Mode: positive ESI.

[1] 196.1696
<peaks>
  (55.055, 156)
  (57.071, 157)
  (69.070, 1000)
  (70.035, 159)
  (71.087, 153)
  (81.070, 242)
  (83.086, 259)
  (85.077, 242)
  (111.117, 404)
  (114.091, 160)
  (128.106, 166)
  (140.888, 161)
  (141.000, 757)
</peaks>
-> Ion formula C12H22NO+; adduct and structure open. Elutes at 90 s.
Peak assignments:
- 128.106 = C7H14NO+
- 114.091 = C6H12NO+
- 111.117 = C8H15+
- 83.086 = C6H11+
- 81.070 = C6H9+
- 69.070 = C5H9+
- 57.071 = C4H9+
- 55.055 = C4H7+

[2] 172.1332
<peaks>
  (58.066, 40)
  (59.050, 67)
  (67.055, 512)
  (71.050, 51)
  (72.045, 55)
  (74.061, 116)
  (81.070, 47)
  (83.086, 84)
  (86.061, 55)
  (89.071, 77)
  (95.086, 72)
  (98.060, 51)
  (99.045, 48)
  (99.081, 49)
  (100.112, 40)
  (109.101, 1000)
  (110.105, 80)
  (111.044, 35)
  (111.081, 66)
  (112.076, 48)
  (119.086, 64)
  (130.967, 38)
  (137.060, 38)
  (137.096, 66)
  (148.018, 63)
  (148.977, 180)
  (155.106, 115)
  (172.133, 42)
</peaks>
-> Ion formula C9H18NO2+; adduct and structure open. Elutes at 97 s.
Peak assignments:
- 172.133 = precursor
- 155.106 = C9H15O2+
- 137.096 = C9H13O+
- 119.086 = C9H11+
- 111.081 = C7H11O+
- 109.101 = C8H13+
- 99.081 = C6H11O+
- 99.045 = C5H7O2+
- 95.086 = C7H11+
- 83.086 = C6H11+
- 81.070 = C6H9+
- 71.050 = C4H7O+
- 67.055 = C5H7+
- 59.050 = C3H7O+

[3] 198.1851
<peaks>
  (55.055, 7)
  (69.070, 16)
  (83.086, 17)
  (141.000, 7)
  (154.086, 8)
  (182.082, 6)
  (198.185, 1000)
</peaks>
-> Ion formula C12H24NO+; adduct and structure open. Elutes at 100 s.
Peak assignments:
- 198.185 = precursor
- 83.086 = C6H11+
- 69.070 = C5H9+
- 55.055 = C4H7+

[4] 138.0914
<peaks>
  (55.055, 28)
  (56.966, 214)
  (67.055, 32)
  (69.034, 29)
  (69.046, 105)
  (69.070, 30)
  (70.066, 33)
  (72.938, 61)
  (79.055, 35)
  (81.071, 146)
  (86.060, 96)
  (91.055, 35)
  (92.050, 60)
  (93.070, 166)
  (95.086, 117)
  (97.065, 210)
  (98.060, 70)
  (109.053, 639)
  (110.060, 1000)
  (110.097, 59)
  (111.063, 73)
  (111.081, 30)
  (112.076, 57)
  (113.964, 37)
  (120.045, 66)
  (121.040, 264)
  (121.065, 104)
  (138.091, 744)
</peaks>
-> Likely formula C8H11NO ([M+H]+, ion C8H12NO+). Elutes at 102 s.
Peak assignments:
- 138.091 = precursor
- 121.065 = C8H9O+
- 112.076 = C6H10NO+
- 110.097 = C7H12N+
- 110.060 = C6H8NO+
- 109.053 = C6H7NO+•
- 98.060 = C5H8NO+
- 97.065 = C6H9O+
- 95.086 = C7H11+
- 93.070 = C7H9+
- 92.050 = C6H6N+
- 86.060 = C4H8NO+
- 81.071 = C6H9+
Ranked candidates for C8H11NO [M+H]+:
- 4-(ethylamino)phenol, CCNc1ccc(O)cc1, p=10%
- none of these, p=90%

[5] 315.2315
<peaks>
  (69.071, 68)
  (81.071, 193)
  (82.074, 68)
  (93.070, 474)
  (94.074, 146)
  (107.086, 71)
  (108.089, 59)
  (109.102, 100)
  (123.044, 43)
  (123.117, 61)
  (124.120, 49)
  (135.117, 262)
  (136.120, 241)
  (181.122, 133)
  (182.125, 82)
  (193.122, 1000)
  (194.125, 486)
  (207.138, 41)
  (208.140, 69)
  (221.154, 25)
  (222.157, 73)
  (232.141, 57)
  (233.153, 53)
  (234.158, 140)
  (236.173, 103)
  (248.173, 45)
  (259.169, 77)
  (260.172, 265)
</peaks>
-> Likely formula C21H30O2 ([M+H]+, ion C21H31O2+). Elutes at 103 s.
Peak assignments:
- 259.169 = C17H23O2+
- 233.153 = C15H21O2+
- 207.138 = C13H19O2+
- 193.122 = C12H17O2+
- 181.122 = C11H17O2+
- 135.117 = C10H15+
- 123.117 = C9H15+
- 123.044 = C7H7O2+
- 109.102 = C8H13+
- 107.086 = C8H11+
- 93.070 = C7H9+
- 81.071 = C6H9+
- 69.071 = C5H9+
Ranked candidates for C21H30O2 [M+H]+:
- delta9-Tetrahydrocannabinol, CCCCCc1cc(O)c2c(c1)OC(C)(C)C1CCC(C)=CC21, p=20%
- Cannabidiol, C=C(C)C1CCC(C)=CC1c1c(O)cc(CCCCC)cc1O, p=19%
- Isotetrahydrocannabinol, C=C(C)C1CCC2(C)CC1c1c(O)cc(CCCCC)cc1O2, p=4%
- C=C(C)C1CCC=C(C)C1c1c(O)cc(CCCCC)cc1O, p=4%
- CC=CC1CCC(C)=CC1c1c(O)cc(CCCCC)cc1O, p=4%
- none of these, p=49%

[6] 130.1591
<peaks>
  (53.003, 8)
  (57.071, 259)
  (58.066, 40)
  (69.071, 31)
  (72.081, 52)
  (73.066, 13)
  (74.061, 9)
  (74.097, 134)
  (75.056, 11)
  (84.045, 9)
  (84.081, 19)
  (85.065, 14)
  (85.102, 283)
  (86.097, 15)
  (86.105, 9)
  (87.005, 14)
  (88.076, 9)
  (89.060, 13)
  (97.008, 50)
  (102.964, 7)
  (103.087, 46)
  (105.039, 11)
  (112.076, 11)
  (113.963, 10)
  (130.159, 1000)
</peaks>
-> Ion formula C8H20N+; adduct and structure open. Elutes at 124 s.
Peak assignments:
- 130.159 = precursor
- 86.097 = C5H12N+
- 85.102 = C6H13+
- 74.097 = C4H12N+
- 72.081 = C4H10N+
- 69.071 = C5H9+
- 58.066 = C3H8N+
- 57.071 = C4H9+

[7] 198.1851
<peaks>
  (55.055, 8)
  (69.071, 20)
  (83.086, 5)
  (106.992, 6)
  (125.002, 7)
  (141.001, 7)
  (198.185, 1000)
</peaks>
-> Ion formula C12H24NO+; adduct and structure open. Elutes at 138 s.
Peak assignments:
- 198.185 = precursor
- 83.086 = C6H11+
- 69.071 = C5H9+
- 55.055 = C4H7+

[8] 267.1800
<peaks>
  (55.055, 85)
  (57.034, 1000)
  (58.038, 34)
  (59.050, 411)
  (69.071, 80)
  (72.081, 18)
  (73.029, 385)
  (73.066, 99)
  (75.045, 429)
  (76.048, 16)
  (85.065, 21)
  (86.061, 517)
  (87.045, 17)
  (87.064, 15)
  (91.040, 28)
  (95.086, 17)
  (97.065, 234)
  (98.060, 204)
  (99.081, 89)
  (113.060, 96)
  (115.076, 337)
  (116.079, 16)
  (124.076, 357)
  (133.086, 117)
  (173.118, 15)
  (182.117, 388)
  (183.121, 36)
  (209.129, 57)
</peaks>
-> Ion formula C12H27O6+; adduct and structure open. Another ion of the same compound would help confirm this. Elutes at 156 s.
Peak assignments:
- 133.086 = C6H13O3+
- 115.076 = C6H11O2+
- 113.060 = C6H9O2+
- 99.081 = C6H11O+
- 97.065 = C6H9O+
- 75.045 = C3H7O2+
- 73.066 = C4H9O+
- 73.029 = C3H5O2+
- 69.071 = C5H9+
- 59.050 = C3H7O+
- 57.034 = C3H5O+

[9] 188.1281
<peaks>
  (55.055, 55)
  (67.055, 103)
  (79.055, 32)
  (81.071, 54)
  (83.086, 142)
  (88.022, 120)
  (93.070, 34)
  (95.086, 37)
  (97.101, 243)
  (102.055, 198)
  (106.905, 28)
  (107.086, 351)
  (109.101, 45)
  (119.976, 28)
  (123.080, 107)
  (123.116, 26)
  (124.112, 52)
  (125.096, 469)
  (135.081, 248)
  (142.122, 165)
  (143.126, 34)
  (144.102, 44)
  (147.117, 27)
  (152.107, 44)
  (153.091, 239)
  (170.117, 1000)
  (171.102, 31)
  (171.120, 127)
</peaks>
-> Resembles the [M+H]+ spectrum of Azelaic acid (O=C(O)CCCCCCCC(=O)O, m/z 189.1121); the precursor differs by +HN -O. Likely C9H17NO3, observed as [M+H]+. The formula is firmer than the structure. Elutes at 208 s.
Peak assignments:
- 171.102 = C9H15O3+
- 170.117 = C9H16NO2+
- 153.091 = C9H13O2+
- 152.107 = C9H14NO+
- 142.122 = C8H16NO+
- 135.081 = C9H11O+
- 125.096 = C8H13O+
- 124.112 = C8H14N+
- 109.101 = C8H13+
- 107.086 = C8H11+
- 97.101 = C7H13+
- 93.070 = C7H9+
- 83.086 = C6H11+
- 81.071 = C6H9+
- 79.055 = C6H7+
- 67.055 = C5H7+
- 55.055 = C4H7+

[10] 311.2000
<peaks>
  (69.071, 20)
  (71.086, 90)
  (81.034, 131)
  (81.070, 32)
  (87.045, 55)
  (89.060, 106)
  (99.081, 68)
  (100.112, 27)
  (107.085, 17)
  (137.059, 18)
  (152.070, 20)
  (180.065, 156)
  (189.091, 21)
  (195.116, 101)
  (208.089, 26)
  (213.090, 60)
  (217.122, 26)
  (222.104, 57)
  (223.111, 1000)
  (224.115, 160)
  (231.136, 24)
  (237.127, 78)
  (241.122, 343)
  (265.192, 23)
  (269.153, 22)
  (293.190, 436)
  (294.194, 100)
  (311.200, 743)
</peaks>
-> Cannabinol, CCCCCc1cc(O)c2c(c1)OC(C)(C)c1ccc(C)cc1-2 or a close isomer (C21H26O2, [M+H]+). Likely class: Benzopyrans. Elutes at 214 s.
Peak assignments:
- 311.200 = precursor
- 293.190 = C21H25O+
- 241.122 = C16H17O2+
- 237.127 = C17H17O+
- 223.111 = C16H15O+
- 213.090 = C14H13O2+
- 195.116 = C15H15+
- 99.081 = C6H11O+
- 87.045 = C4H7O2+
- 81.034 = C5H5O+
- 71.086 = C5H11+
Ranked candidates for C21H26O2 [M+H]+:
- Cannabinol, CCCCCc1cc(O)c2c(c1)OC(C)(C)c1ccc(C)cc1-2, p=36%
- Cannabinodiol, C=C(C)c1ccc(C)cc1-c1c(O)cc(CCCCC)cc1O, p=5%
- 6,6,10-trimethyl-3-pentylbenzo[c]chromen-1-ol, CCCCCc1cc(O)c2c(c1)OC(C)(C)c1cccc(C)c1-2, p=4%
- none of these, p=55%

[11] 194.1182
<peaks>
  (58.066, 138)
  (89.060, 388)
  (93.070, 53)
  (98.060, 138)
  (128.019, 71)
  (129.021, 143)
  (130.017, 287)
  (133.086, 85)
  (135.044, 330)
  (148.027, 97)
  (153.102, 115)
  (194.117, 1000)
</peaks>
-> Likely formula C11H15NO2 ([M+H]+, ion C11H16NO2+). Elutes at 223 s.
Peak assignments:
- 194.117 = precursor
- 135.044 = C8H7O2+
- 98.060 = C5H8NO+
- 93.070 = C7H9+
- 58.066 = C3H8N+
Ranked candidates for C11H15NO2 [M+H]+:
- CNC(C)Cc1cccc(C(=O)O)c1 (in silico), p=7%
- 1,3-Benzodioxolylbutanamine, CCC(N)Cc1ccc2c(c1)OCO2, p=4%
- none of these, p=89%

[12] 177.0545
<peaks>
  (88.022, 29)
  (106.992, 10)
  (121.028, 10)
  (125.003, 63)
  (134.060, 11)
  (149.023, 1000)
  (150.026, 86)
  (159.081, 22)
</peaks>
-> Monoethyl phthalate, CCOC(=O)c1ccccc1C(=O)O or a close isomer (C10H10O4, [M+H-H2O]+). Elutes at 254 s.
Peak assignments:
- 149.023 = C8H5O3+
Ranked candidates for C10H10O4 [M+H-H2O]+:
- Monoethyl phthalate, CCOC(=O)c1ccccc1C(=O)O, p=46%
- none of these, p=54%

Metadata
Organism listed for the study: Water
Preparation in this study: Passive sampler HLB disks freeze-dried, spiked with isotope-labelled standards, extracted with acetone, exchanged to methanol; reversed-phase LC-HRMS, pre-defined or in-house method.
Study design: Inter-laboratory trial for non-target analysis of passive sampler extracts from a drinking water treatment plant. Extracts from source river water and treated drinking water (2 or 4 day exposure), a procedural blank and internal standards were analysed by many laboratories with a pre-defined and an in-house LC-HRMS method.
Method: in-house method, reversed-phase LC-HRMS
Material: drinking water passive sampler extract
